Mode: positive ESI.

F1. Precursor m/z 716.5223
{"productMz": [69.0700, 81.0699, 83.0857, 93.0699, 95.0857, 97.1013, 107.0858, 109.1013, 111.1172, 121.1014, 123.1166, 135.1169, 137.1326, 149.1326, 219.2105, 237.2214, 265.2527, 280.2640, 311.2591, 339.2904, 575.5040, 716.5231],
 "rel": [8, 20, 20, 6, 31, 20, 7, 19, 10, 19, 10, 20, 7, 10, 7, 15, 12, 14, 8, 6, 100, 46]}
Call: Fragment formulas: 575.5040 C37H67O4+, 95.0857 C7H11+. Lipid: PE 34:2 (C39H74NO8P, [M+H]+). Only the total of carbons and double bonds is known. Retention time: 20.8 min.

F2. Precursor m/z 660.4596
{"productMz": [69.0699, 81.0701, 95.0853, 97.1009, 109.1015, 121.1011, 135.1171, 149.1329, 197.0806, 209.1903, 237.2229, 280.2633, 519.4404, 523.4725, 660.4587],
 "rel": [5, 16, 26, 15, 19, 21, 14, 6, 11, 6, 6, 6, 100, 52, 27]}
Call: Fragment formulas: 523.4725 C33H63O4+, 519.4404 C33H59O4+, 109.1015 C8H13+, 95.0853 C7H11+. [M+H]+ of PE 30:2, C35H66NO8P (rule-based lipid annotation). Sum composition; the individual chains are not resolved. Retention time: 20.9 min.

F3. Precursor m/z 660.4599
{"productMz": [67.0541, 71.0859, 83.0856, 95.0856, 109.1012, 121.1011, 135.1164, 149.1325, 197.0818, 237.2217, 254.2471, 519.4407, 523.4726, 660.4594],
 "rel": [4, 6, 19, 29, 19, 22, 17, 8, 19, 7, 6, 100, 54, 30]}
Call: Fragment formulas: 523.4726 C33H63O4+, 519.4407 C33H59O4+, 95.0856 C7H11+. PE 30:2, C35H66NO8P, [M+H]+; phosphatidylethanolamine by its class-specific fragments. Sum composition; the individual chains are not resolved. Retention time: 20.9 min.

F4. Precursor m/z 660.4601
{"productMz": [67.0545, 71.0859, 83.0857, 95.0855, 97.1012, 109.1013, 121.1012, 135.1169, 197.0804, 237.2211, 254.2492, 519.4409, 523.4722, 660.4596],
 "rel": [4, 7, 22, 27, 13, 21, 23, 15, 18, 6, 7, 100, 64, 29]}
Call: Fragments: 523.4722 C33H63O4+, 519.4409 C33H59O4+, 95.0855 C7H11+. Fragments are those of a phosphatidylethanolamine. Mass fits PE 30:2, C35H66NO8P, as [M+H]+. Only the total of carbons and double bonds is known. Retention time: 20.9 min.

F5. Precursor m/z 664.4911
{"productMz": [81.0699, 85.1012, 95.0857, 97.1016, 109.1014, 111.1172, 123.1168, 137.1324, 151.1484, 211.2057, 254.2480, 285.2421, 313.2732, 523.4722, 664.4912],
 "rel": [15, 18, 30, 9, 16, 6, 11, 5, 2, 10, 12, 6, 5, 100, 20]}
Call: Peaks explained: 523.4722 C33H63O4+, 95.0857 C7H11+. [M+H]+ of PE 30:0, C35H70NO8P (rule-based lipid annotation). Retention time: 21.0 min.

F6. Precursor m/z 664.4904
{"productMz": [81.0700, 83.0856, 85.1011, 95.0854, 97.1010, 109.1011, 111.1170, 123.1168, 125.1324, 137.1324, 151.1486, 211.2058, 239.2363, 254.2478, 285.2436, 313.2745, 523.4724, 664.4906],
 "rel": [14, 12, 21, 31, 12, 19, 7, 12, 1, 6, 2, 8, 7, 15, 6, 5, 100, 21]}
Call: PE 30:0, C35H70NO8P, [M+H]+; phosphatidylethanolamine by its class-specific fragments. Retention time: 21.0 min.

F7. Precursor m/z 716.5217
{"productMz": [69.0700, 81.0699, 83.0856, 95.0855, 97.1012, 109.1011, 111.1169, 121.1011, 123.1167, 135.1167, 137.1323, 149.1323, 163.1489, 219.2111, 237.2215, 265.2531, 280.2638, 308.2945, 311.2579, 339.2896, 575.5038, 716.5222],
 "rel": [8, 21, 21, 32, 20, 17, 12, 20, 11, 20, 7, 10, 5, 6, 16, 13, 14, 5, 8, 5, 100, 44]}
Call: Assigned ions: 575.5038 C37H67O4+, 109.1011 C8H13+, 97.1012 C7H13+, 95.0855 C7H11+, 83.0856 C6H11+, 81.0699 C6H9+. Lipid: PE 34:2 (C39H74NO8P, [M+H]+). Retention time: 21.0 min.

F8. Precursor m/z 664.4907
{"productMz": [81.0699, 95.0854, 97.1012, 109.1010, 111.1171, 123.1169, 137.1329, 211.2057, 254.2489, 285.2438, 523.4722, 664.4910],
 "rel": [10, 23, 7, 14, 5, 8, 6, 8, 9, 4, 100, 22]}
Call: Fragment formulas: 523.4722 C33H63O4+, 109.1010 C8H13+, 95.0854 C7H11+. PE 30:0, C35H70NO8P, [M+H]+; phosphatidylethanolamine by its class-specific fragments. Retention time: 21.0 min.

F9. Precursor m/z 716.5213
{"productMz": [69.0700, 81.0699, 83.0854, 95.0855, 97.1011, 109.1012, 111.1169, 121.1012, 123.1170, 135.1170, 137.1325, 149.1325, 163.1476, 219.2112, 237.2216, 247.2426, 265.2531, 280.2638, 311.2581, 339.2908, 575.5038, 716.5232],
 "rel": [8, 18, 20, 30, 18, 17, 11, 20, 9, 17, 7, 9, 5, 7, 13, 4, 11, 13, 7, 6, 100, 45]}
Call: Fragment formulas: 575.5038 C37H67O4+, 95.0855 C7H11+, 83.0854 C6H11+, 81.0699 C6H9+. [M+H]+ of PE 34:2, C39H74NO8P (rule-based lipid annotation). Only the total of carbons and double bonds is known. Retention time: 21.0 min.

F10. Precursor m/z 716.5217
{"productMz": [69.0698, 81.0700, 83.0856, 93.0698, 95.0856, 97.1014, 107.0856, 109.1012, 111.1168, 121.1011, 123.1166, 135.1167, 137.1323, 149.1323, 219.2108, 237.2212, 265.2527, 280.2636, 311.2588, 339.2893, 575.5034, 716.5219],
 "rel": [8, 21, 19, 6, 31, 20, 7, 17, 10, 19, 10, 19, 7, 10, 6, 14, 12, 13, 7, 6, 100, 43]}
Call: Fragments: 575.5034 C37H67O4+, 97.1014 C7H13+, 95.0856 C7H11+, 81.0700 C6H9+. PE 34:2, C39H74NO8P, [M+H]+; phosphatidylethanolamine by its class-specific fragments. Sum composition; the individual chains are not resolved. Retention time: 21.0 min.

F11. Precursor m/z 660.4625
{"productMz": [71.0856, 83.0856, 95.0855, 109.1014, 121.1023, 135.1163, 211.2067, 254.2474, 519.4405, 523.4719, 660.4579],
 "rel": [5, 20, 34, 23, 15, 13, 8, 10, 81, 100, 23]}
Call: Likely formula C35H66NO8P ([M+H]+, ion C35H67NO8P+). Likely class: Glycerophospholipids. Confidence 0.99. Retention time: 21.1 min.

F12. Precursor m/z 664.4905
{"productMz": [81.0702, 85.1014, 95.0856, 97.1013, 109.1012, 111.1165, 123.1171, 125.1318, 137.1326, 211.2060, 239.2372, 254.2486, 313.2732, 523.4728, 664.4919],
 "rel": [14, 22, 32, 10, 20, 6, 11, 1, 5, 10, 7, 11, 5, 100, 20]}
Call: Fragment formulas: 523.4728 C33H63O4+, 95.0856 C7H11+. PE 30:0, C35H70NO8P, [M+H]+; phosphatidylethanolamine by its class-specific fragments. Sum composition; the individual chains are not resolved. Retention time: 21.2 min.

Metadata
Organism or sample type: Pseudoalteromonas
Mass spectrometer: impact II
Preparation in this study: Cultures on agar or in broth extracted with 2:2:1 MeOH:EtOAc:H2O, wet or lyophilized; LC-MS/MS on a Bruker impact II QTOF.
Sample metadata: extract: Lyophilized; strain: Cnat-2-18; medium: broth
Title: Bacterial Isolates from Scleractinia Coral
